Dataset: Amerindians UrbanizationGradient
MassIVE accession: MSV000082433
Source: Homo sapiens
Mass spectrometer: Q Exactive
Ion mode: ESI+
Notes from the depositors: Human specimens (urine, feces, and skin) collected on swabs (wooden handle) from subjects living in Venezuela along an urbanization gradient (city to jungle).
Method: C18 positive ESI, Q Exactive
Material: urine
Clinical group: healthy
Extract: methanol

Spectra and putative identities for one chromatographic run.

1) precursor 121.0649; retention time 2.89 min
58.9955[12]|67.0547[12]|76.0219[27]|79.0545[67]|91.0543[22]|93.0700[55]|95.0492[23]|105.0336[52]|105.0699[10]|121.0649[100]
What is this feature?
Composition C8H9O+; not identified further.
Annotated peaks: 67.0547: C5H7+ (loss of C3H2O); 79.0545: C6H7+ (loss of C2H2O); 91.0543: C7H7+ (loss of CH2O); 93.0700: C7H9+ (loss of CO); 95.0492: C6H7O+ (loss of C2H2); 105.0336: C7H5O+ (loss of CH4); 121.0649: precursor

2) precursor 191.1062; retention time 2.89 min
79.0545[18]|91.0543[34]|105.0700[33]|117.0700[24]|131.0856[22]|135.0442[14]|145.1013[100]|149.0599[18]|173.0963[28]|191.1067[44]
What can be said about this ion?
[M+H]+ of C12H14O2; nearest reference CCC=Cc1oc(O)c2c1CCC=C2, or a close isomer.
Annotated peaks: 79.0545: C6H7+; 91.0543: C7H7+; 105.0700: C8H9+ (loss of C4H6O2); 117.0700: C9H9+ (loss of C3H6O2); 131.0856: C10H11+ (loss of C2H4O2); 135.0442: C8H7O2+ (loss of C4H8); 145.1013: C11H13+ (loss of CH2O2); 149.0599: C9H9O2+ (loss of C3H6); 173.0963: C12H13O+ (loss of H2O); 191.1067: precursor

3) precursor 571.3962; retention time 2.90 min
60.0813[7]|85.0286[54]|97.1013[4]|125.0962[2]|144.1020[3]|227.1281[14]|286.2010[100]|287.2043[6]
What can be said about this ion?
Composition C30H55N2O8+; not identified further. Class: Fatty Acyls.
Annotated peaks: 60.0813: C3H10N+; 85.0286: C4H5O2+; 227.1281: C12H19O4+; 286.2010: C15H28NO4+

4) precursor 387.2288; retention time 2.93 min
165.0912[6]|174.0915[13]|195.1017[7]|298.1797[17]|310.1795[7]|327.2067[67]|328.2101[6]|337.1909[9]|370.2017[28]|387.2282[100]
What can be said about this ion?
C22H31N2O4+; most likely C22H30N2O4 as [M+H]+. No structure assigned.
Annotated peaks: 165.0912: C10H13O2+; 174.0915: C11H12NO+; 195.1017: C11H15O3+; 298.1797: C19H24NO2+ (loss of C3H7NO2); 310.1795: C20H24NO2+ (loss of C2H7NO2); 327.2067: C20H27N2O2+ (loss of C2H4O2); 337.1909: C21H25N2O2+ (loss of CH6O2); 370.2017: C22H28NO4+ (loss of NH3); 387.2282: precursor

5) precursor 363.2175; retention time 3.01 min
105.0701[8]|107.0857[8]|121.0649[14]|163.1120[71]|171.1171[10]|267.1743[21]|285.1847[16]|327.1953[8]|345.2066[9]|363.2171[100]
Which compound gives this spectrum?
Tentative: Hydrocortisone (C21H30O5, [M+H]+), CC12CCC(=O)C=C1CCC1C2C(O)CC2(C)C1CCC2(O)C(=O)CO, or a close isomer. Compound class: Lipids and lipid-like molecules > Steroids and steroid derivatives.
Annotated peaks: 105.0701: C8H9+; 121.0649: C8H9O+; 163.1120: C11H15O+; 171.1171: C13H15+; 267.1743: C19H23O+ (loss of C2H8O4); 327.1953: C21H27O3+ (loss of 2 H2O); 345.2066: C21H29O4+ (loss of H2O); 363.2171: precursor

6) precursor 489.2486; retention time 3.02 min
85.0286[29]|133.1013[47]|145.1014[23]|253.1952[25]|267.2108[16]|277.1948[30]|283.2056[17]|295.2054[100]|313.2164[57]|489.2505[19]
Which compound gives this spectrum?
Composition C27H37O8+; not identified further. Class: Steroids and steroid derivatives.
Possible structures (probability): CC12CC(=O)C3C(CCC4CC(O)CCC43C)C1CCC2C(=O)COC1OC(C(=O)O)C(O)C(O)C1O as [M+H-2H2O]+, p=0.13; C#CC1(OC2OC(C(=O)O)C(O)C(O)C2O)CCC2C3CCC4=CC(=O)CCC4C3CCC21CC as [M+H]+, p=0.03; CC12CC(=O)C3C(CCC4CC(OC5OC(C(=O)O)C(O)C(O)C5O)CCC43C)C1CCC2C(=O)CO as [M+H-2H2O]+, p=0.03; something else, p=0.81
Annotated peaks: 85.0286: C4H5O2+; 133.1013: C10H13+; 145.1014: C11H13+; 253.1952: C19H25+; 267.2108: C20H27+; 277.1948: C21H25+; 283.2056: C20H27O+; 295.2054: C21H27O+; 313.2164: C21H29O2+; 489.2505: precursor

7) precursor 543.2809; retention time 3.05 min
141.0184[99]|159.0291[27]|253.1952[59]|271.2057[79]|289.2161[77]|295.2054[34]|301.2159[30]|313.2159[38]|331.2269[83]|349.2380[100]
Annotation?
C27H43O11+; most likely C27H42O11 as [M+H]+. No structure assigned. Class: Steroids and steroid derivatives.
Possible structures for C27H42O11 [M+H]+ (probability): CC12CCC(OC3OC(C(=O)O)C(O)C(O)C3O)CC1CCC1C2C(=O)CC2(C)C1CCC2(O)C(O)CO, p=0.16; Cortolone-3-glucuronide, CC12CC(OC3OC(C(=O)O)C(O)C(O)C3O)CCC1CCC1C2C(=O)CC2(C)C1CCC2(O)C(O)CO, p=0.07; CC12CCC(O)CC1CCC1C2C(O)CC2(C)C1CCC2(O)C(=O)COC1OC(C(=O)O)C(O)C(O)C1O, p=0.04; something else, p=0.73
Annotated peaks: 141.0184: C6H5O4+; 159.0291: C6H7O5+; 253.1952: C19H25+; 271.2057: C19H27O+; 289.2161: C19H29O2+; 295.2054: C21H27O+; 301.2159: C20H29O2+; 313.2159: C21H29O2+; 331.2269: C21H31O3+; 349.2380: C21H33O4+

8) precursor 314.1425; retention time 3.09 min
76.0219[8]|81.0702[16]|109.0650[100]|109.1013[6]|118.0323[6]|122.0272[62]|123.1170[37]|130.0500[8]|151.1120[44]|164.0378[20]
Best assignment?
C15H24NO4S+; most likely C15H23NO4S as [M+H]+. No structure assigned. Class: Carboxylic acids and derivatives.
Annotated peaks: 76.0219: C2H6NS+; 81.0702: C6H9+; 109.0650: C7H9O+; 109.1013: C8H13+; 118.0323: C4H8NOS+; 122.0272: C3H8NO2S+; 123.1170: C9H15+; 130.0500: C5H8NO3+; 151.1120: C10H15O+; 164.0378: C5H10NO3S+

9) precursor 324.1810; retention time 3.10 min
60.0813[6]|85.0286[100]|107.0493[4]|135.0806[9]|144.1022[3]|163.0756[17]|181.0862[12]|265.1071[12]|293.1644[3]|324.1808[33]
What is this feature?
Composition C17H26NO5+; not identified further. Class: Fatty Acyls.
Annotated peaks: 60.0813: C3H10N+; 85.0286: C4H5O2+; 107.0493: C7H7O+; 135.0806: C9H11O+; 163.0756: C10H11O2+; 181.0862: C10H13O3+; 265.1071: C14H17O5+ (loss of C3H9N); 324.1808: precursor

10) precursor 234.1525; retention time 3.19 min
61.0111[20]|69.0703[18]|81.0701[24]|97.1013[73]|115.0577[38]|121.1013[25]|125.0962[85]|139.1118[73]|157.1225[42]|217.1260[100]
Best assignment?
C11H24NO2S+; most likely C11H20O2S as [M+NH4]+. No structure assigned.
Annotated peaks: 61.0111: C2H5S+; 69.0703: C5H9+; 81.0701: C6H9+; 97.1013: C7H13+; 115.0577: C6H11S+; 121.1013: C9H13+; 125.0962: C8H13O+; 139.1118: C9H15O+ (loss of C2H9NOS); 157.1225: C9H17O2+ (loss of C2H7NS); 217.1260: C11H21O2S+ (loss of NH3)

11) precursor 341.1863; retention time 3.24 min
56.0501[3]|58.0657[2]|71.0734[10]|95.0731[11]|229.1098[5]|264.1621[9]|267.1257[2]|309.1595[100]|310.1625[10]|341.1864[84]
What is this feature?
C20H25N2O3+; most likely C20H24N2O3 as [M+H]+. No structure assigned. Class: Indoles and derivatives.
Possible structures for C20H24N2O3 [M+H]+ (probability): tubotaiwine N-oxide, CCC1C2CC[N+]3([O-])CCC4(C(=Nc5ccccc54)C2C(=O)OC)C13, p=0.34; Ibophyllidine N-oxide, CCC1CC2CC(C(=O)OC)=C3Nc4ccccc4C34CC[N+]1([O-])C24, p=0.04; something else, p=0.62
Annotated peaks: 309.1595: C19H21N2O2+ (loss of CH4O); 341.1864: precursor

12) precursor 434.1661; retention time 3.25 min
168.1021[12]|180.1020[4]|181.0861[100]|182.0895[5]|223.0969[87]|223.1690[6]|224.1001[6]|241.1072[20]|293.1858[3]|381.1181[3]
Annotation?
C18H28NO11+; most likely C18H24O11 as [M+NH4]+. No structure assigned.
Annotated peaks: 168.1021: C9H14NO2+; 181.0861: C10H13O3+; 223.0969: C12H15O4+; 223.1690: C14H23O2+; 241.1072: C12H17O5+

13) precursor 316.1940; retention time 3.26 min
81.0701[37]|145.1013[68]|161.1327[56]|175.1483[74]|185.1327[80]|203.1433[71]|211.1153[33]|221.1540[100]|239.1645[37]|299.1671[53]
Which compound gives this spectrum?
Best ion formula, uncertain: C16H30NO3S+.
Annotated peaks: 81.0701: C6H9+; 145.1013: C11H13+; 161.1327: C12H17+; 175.1483: C13H19+; 185.1327: C14H17+; 203.1433: C14H19O+; 211.1153: C12H19OS+; 221.1540: C14H21O2+ (loss of C2H9NOS); 239.1645: C14H23O3+ (loss of C2H7NS); 299.1671: C16H27O3S+ (loss of NH3)

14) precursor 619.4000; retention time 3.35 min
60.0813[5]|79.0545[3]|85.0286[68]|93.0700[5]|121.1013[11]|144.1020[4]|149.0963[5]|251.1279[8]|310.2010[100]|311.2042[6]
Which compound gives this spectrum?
Composition C34H55N2O8+; not identified further. Class: Fatty Acyls.
Annotated peaks: 60.0813: C3H10N+; 85.0286: C4H5O2+; 93.0700: C7H9+; 121.1013: C9H13+; 144.1020: C7H14NO2+; 149.0963: C10H13O+; 251.1279: C14H19O4+; 310.2010: C17H28NO4+

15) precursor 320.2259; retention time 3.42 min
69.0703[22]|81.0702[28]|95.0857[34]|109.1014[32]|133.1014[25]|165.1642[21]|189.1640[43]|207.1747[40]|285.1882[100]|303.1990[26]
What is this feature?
C16H34NO3S+; most likely C16H30O3S as [M+NH4]+. No structure assigned.
Annotated peaks: 69.0703: C5H9+; 81.0702: C6H9+; 95.0857: C7H11+; 109.1014: C8H13+; 133.1014: C10H13+; 165.1642: C12H21+; 189.1640: C14H21+; 207.1747: C14H23O+; 285.1882: C16H29O2S+ (loss of H2O + NH3); 303.1990: C16H31O3S+ (loss of NH3)

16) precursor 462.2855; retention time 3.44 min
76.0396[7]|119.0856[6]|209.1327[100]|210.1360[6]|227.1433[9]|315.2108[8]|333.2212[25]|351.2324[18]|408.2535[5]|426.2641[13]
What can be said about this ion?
C26H40NO6+; most likely C26H39NO6 as [M+H]+. No structure assigned. Class: Steroids and steroid derivatives.
Possible structures for C26H39NO6 [M+H]+ (probability): CC(CCC(=O)NCC(=O)O)C1CCC2C3C(O)CC4=CC(=O)CCC4(C)C3CC(O)C12C (in silico), p=0.10; something else, p=0.90
Annotated peaks: 76.0396: C2H6NO2+; 119.0856: C9H11+; 209.1327: C16H17+; 227.1433: C16H19O+; 315.2108: C24H27+; 333.2212: C24H29O+; 351.2324: C24H31O2+; 408.2535: C26H34NO3+ (loss of 3 H2O); 426.2641: C26H36NO4+ (loss of 2 H2O)

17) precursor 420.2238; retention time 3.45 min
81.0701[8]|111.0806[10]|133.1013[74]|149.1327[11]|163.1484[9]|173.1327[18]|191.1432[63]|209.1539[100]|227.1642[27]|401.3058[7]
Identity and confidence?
C19H34NO9+; most likely C19H30O9 as [M+NH4]+. No structure assigned.
Annotated peaks: 81.0701: C6H9+; 111.0806: C7H11O+; 133.1013: C10H13+; 149.1327: C11H17+; 163.1484: C12H19+; 173.1327: C13H17+; 191.1432: C13H19O+; 209.1539: C13H21O2+; 227.1642: C13H23O3+

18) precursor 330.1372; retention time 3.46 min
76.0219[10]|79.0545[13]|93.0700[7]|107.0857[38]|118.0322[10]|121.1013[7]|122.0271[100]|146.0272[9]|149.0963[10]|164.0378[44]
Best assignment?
C15H24NO5S+; most likely C15H23NO5S as [M+H]+. No structure assigned.
Annotated peaks: 76.0219: C2H6NS+; 79.0545: C6H7+; 93.0700: C7H9+; 107.0857: C8H11+; 118.0322: C4H8NOS+; 121.1013: C9H13+; 122.0271: C3H8NO2S+; 146.0272: C5H8NO2S+; 149.0963: C10H13O+; 164.0378: C5H10NO3S+

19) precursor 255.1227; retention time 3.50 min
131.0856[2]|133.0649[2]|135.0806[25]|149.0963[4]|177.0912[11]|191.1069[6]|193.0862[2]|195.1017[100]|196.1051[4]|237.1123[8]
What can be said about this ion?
C13H19O5+; most likely C13H18O5 as [M+H]+. No structure assigned.
Possible structures for C13H18O5 [M+H]+ (probability): 3,4-dimethyl-5-carboxyethyl-2-furanbutanoic acid, Cc1c(CCCC(=O)O)oc(CCC(=O)O)c1C, p=0.49; 4-methyl-5-carboxyethyl-2-furanpentanoic acid, Cc1cc(CCCCC(=O)O)oc1CCC(=O)O, p=0.11; something else, p=0.40
Annotated peaks: 135.0806: C9H11O+; 177.0912: C11H13O2+ (loss of C2H6O3); 191.1069: C12H15O2+ (loss of CH2O2 + H2O); 195.1017: C11H15O3+ (loss of C2H4O2); 237.1123: C13H17O4+ (loss of H2O)

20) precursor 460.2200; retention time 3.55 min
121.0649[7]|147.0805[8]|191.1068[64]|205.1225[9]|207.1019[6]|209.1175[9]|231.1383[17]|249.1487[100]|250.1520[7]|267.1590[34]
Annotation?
C21H34NO10+; most likely C21H30O10 as [M+NH4]+. No structure assigned.
Annotated peaks: 121.0649: C8H9O+; 147.0805: C10H11O+; 191.1068: C12H15O2+; 205.1225: C13H17O2+; 207.1019: C12H15O3+; 209.1175: C12H17O3+; 231.1383: C15H19O2+; 249.1487: C15H21O3+; 267.1590: C15H23O4+

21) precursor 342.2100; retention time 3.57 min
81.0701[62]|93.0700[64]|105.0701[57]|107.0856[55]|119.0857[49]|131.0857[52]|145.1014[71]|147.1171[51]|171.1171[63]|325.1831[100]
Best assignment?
Composition C18H32NO3S+; not identified further.
Annotated peaks: 81.0701: C6H9+; 93.0700: C7H9+; 105.0701: C8H9+; 107.0856: C8H11+; 119.0857: C9H11+; 131.0857: C10H11+; 145.1014: C11H13+; 147.1171: C11H15+; 171.1171: C13H15+; 325.1831: C18H29O3S+ (loss of NH3)

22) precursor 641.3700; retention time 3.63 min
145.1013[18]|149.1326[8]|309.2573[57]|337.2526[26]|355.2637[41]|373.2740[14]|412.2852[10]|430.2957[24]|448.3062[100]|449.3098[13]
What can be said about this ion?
C32H53N2O11+; most likely C32H49NO11 as [M+NH4]+. No structure assigned. Class: Steroids and steroid derivatives.
Possible structures for C32H49NO11 [M+NH4]+ (probability): CC(CCC(=O)NCC(=O)O)C1CCC2C3CCC4CC(OC(=O)C(O)C(O)C(O)C(O)C=O)CCC4(C)C3CC(=O)C12C (in silico), p=0.08; CC(CCC(=O)NCC(=O)O)C1CCC2C3CCC4CC(OC5OC(C(=O)O)C(O)C(O)C5O)CCC4(C)C3CC(=O)C12C (in silico), p=0.06; something else, p=0.86
Annotated peaks: 145.1013: C11H13+; 149.1326: C11H17+; 309.2573: C23H33+; 337.2526: C24H33O+; 355.2637: C24H35O2+; 373.2740: C24H37O3+; 412.2852: C26H38NO3+; 430.2957: C26H40NO4+; 448.3062: C26H42NO5+

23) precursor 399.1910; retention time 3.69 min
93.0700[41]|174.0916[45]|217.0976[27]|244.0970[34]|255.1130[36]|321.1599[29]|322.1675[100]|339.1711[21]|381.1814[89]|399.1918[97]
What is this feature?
C22H27N2O5+; most likely C22H26N2O5 as [M+H]+. No structure assigned.
Possible structures for C22H26N2O5 [M+H]+ (probability): COC(=O)C12CC3CC(C(C)O)C1N(CCc1c2[nH]c2ccc(OC)cc12)C3=O, p=0.21; CCC1CC2CC3(C(=O)OC)c4[nH]c5ccc(OC)cc5c4C4C[N+]([O-])(C2O4)C13, p=0.08; something else, p=0.71
Annotated peaks: 93.0700: C7H9+; 174.0916: C11H12NO+; 217.0976: C12H13N2O2+; 244.0970: C14H14NO3+; 255.1130: C15H15N2O2+; 321.1599: C20H21N2O2+ (loss of C2H6O3); 322.1675: C20H22N2O2+•; 339.1711: C20H23N2O3+ (loss of C2H4O2); 381.1814: C22H25N2O4+ (loss of H2O); 399.1918: precursor

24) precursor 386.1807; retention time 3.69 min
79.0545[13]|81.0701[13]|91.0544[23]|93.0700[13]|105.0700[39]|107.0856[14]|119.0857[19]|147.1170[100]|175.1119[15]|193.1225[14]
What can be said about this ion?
C18H28NO8+; most likely C18H24O8 as [M+NH4]+. No structure assigned. Class: Organooxygen compounds.
Annotated peaks: 79.0545: C6H7+; 81.0701: C6H9+; 91.0544: C7H7+; 93.0700: C7H9+; 105.0700: C8H9+; 107.0856: C8H11+; 119.0857: C9H11+; 147.1170: C11H15+; 175.1119: C12H15O+; 193.1225: C12H17O2+

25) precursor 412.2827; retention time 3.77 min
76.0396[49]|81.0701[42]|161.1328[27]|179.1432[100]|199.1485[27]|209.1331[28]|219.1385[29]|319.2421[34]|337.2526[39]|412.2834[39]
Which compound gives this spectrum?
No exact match. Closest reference: glycodeoxycholic acid, CC(CCC(=O)NCC(=O)O)C1CCC2C3CCC4CC(O)CCC4(C)C3CC(O)C12C ([M+H-2H2O]+ 414.3003), shifted by -2.0157 (-H2). 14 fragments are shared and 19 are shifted. Ion formula C26H38NO3+. Treat the relationship as a lead only.
Annotated peaks: 76.0396: C2H6NO2+; 81.0701: C6H9+; 161.1328: C12H17+; 199.1485: C15H19+; 209.1331: C16H17+; 319.2421: C24H31+ (loss of C2H7NO3); 337.2526: C24H33O+ (loss of C2H5NO2); 412.2834: precursor

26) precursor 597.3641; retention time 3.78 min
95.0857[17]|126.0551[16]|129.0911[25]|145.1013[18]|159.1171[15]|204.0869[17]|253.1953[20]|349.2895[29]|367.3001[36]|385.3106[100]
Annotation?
Composition C32H53O10+; not identified further. Class: Steroids and steroid derivatives.
Annotated peaks: 95.0857: C7H11+; 129.0911: C7H13O2+; 145.1013: C11H13+; 159.1171: C12H15+; 253.1953: C19H25+; 367.3001: C26H39O+; 385.3106: C26H41O2+

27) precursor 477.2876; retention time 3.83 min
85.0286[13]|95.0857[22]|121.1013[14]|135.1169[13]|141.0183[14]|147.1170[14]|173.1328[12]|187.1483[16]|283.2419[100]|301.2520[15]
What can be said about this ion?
Best ion formula, uncertain: C27H41O7+.
Annotated peaks: 85.0286: C4H5O2+; 95.0857: C7H11+; 121.1013: C9H13+; 135.1169: C10H15+; 141.0183: C6H5O4+; 147.1170: C11H15+; 173.1328: C13H17+; 187.1483: C14H19+; 283.2419: C21H31+; 301.2520: C21H33O+

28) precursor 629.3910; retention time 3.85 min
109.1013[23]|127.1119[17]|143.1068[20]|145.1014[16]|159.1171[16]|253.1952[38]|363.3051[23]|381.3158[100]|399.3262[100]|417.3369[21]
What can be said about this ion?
C33H57O11+; most likely C33H56O11 as [M+H]+. No structure assigned. Class: Steroids and steroid derivatives.
Annotated peaks: 109.1013: C8H13+; 127.1119: C8H15O+; 143.1068: C8H15O2+; 145.1014: C11H13+; 159.1171: C12H15+; 253.1952: C19H25+; 399.3262: C27H43O2+; 417.3369: C27H45O3+

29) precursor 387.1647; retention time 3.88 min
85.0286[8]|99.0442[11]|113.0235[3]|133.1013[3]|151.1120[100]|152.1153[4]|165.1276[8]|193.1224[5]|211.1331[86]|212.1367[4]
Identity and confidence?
C18H27O9+; most likely C18H26O9 as [M+H]+. No structure assigned.
Possible structures for C18H26O9 [M+H]+ (probability): CCC=CCC1C(=O)CCC1CC(=O)OC1OC(C(=O)O)C(O)C(O)C1O (in silico), p=0.14; something else, p=0.86
Annotated peaks: 85.0286: C4H5O2+; 99.0442: C5H7O2+; 151.1120: C10H15O+; 165.1276: C11H17O+; 193.1224: C12H17O2+; 211.1331: C12H19O3+

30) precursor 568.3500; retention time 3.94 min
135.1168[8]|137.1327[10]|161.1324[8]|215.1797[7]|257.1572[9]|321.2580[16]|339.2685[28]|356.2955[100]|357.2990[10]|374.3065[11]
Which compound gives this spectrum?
C30H50NO9+; most likely C30H49NO9 as [M+H]+. No structure assigned. Class: Steroids and steroid derivatives.
Possible structures for C30H49NO9 [M+H]+ (probability): CC(CCC(N)=O)C1CCC2C3CCC4CC(OC5OC(C(=O)O)C(O)C(O)C5O)CCC4(C)C3CC(O)C12C (in silico), p=0.20; something else, p=0.80
Annotated peaks: 135.1168: C10H15+; 137.1327: C10H17+; 161.1324: C12H17+; 215.1797: C16H23+; 339.2685: C24H35O+; 356.2955: C24H38NO+; 374.3065: C24H40NO2+

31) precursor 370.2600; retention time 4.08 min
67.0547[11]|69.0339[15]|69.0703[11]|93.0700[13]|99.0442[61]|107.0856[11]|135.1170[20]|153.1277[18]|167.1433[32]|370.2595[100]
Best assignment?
Composition C20H36NO5+; not identified further.
Annotated peaks: 67.0547: C5H7+; 69.0339: C4H5O+; 69.0703: C5H9+; 93.0700: C7H9+; 99.0442: C5H7O2+; 107.0856: C8H11+; 135.1170: C10H15+; 153.1277: C10H17O+; 167.1433: C11H19O+; 370.2595: precursor

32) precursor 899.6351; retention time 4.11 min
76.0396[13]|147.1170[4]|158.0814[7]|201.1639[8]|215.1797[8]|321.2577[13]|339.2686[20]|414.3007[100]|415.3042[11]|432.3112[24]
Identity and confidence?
Composition C52H87N2O10+; not identified further. Class: Steroids and steroid derivatives.
Possible structures for C26H43NO5 [2M+H]+ (probability): glycodeoxycholic acid, CC(CCC(=O)NCC(=O)O)C1CCC2C3CCC4CC(O)CCC4(C)C3CC(O)C12C, p=0.30; Glycoursodeoxycholic acid, CC(CCC(=O)NCC(=O)O)C1CCC2C3C(O)CC4CC(O)CCC4(C)C3CCC12C, p=0.29; Glycohyodeoxycholic acid, CC(CCC(=O)NCC(=O)O)C1CCC2C3CC(O)C4CC(O)CCC4(C)C3CCC12C, p=0.04; something else, p=0.37
Annotated peaks: 76.0396: C2H6NO2+; 158.0814: C7H12NO3+; 201.1639: C15H21+; 215.1797: C16H23+; 321.2577: C24H33+; 339.2686: C24H35O+; 414.3007: C26H40NO3+; 432.3112: C26H42NO4+

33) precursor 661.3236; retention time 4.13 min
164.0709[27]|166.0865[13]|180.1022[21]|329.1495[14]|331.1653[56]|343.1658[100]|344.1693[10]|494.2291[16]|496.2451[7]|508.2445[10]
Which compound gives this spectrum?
Composition C36H45N4O8+; not identified further. Class: Tetrapyrroles and derivatives.
Annotated peaks: 164.0709: C9H10NO2+; 166.0865: C9H12NO2+; 180.1022: C10H14NO2+; 329.1495: C18H21N2O4+; 331.1653: C18H23N2O4+; 343.1658: C19H23N2O4+; 494.2291: C27H32N3O6+; 496.2451: C27H34N3O6+; 508.2445: C28H34N3O6+

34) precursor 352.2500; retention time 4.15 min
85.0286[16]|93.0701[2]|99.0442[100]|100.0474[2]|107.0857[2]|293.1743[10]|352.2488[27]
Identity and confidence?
Composition C20H34NO4+; not identified further. Class: Fatty Acyls.
Annotated peaks: 85.0286: C4H5O2+; 99.0442: C5H7O2+; 293.1743: C17H25O4+ (loss of C3H9N); 352.2488: precursor

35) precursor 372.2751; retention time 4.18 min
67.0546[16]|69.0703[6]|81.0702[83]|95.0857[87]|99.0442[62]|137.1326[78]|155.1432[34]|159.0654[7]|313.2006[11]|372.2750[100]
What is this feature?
Composition C20H38NO5+; not identified further.
Annotated peaks: 67.0546: C5H7+; 69.0703: C5H9+; 81.0702: C6H9+; 95.0857: C7H11+; 99.0442: C5H7O2+; 137.1326: C10H17+; 155.1432: C10H19O+; 159.0654: C7H11O4+; 313.2006: C17H29O5+ (loss of C3H9N); 372.2750: precursor

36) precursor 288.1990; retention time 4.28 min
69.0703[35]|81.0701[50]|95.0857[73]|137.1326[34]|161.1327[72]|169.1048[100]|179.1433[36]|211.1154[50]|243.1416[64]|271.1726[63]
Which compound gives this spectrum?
Best ion formula, uncertain: C15H30NO2S+.
Annotated peaks: 69.0703: C5H9+; 81.0701: C6H9+; 95.0857: C7H11+; 137.1326: C10H17+; 161.1327: C12H17+; 169.1048: C10H17S+; 179.1433: C12H19O+; 211.1154: C12H19OS+ (loss of C3H11NO); 243.1416: C13H23O2S+ (loss of C2H7N); 271.1726: C15H27O2S+ (loss of NH3)

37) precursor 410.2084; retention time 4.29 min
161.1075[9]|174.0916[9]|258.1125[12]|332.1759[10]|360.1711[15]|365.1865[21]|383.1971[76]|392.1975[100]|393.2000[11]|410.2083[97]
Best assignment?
C23H28N3O4+; most likely C23H27N3O4 as [M+H]+. No structure assigned.
Annotated peaks: 161.1075: C10H13N2+; 174.0916: C11H12NO+; 258.1125: C15H16NO3+; 332.1759: C21H22N3O+ (loss of C2H6O3); 360.1711: C22H22N3O2+ (loss of CH6O2); 365.1865: C22H25N2O3+ (loss of CH3NO); 383.1971: C22H27N2O4+ (loss of HCN); 392.1975: C23H26N3O3+ (loss of H2O); 410.2083: precursor

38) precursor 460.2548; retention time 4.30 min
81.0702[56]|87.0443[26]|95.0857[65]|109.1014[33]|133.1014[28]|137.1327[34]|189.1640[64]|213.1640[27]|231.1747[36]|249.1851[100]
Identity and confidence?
C22H38NO9+; most likely C22H34O9 as [M+NH4]+. No structure assigned.
Annotated peaks: 81.0702: C6H9+; 87.0443: C4H7O2+; 95.0857: C7H11+; 109.1014: C8H13+; 133.1014: C10H13+; 137.1327: C10H17+; 189.1640: C14H21+; 213.1640: C16H21+; 231.1747: C16H23O+; 249.1851: C16H25O2+
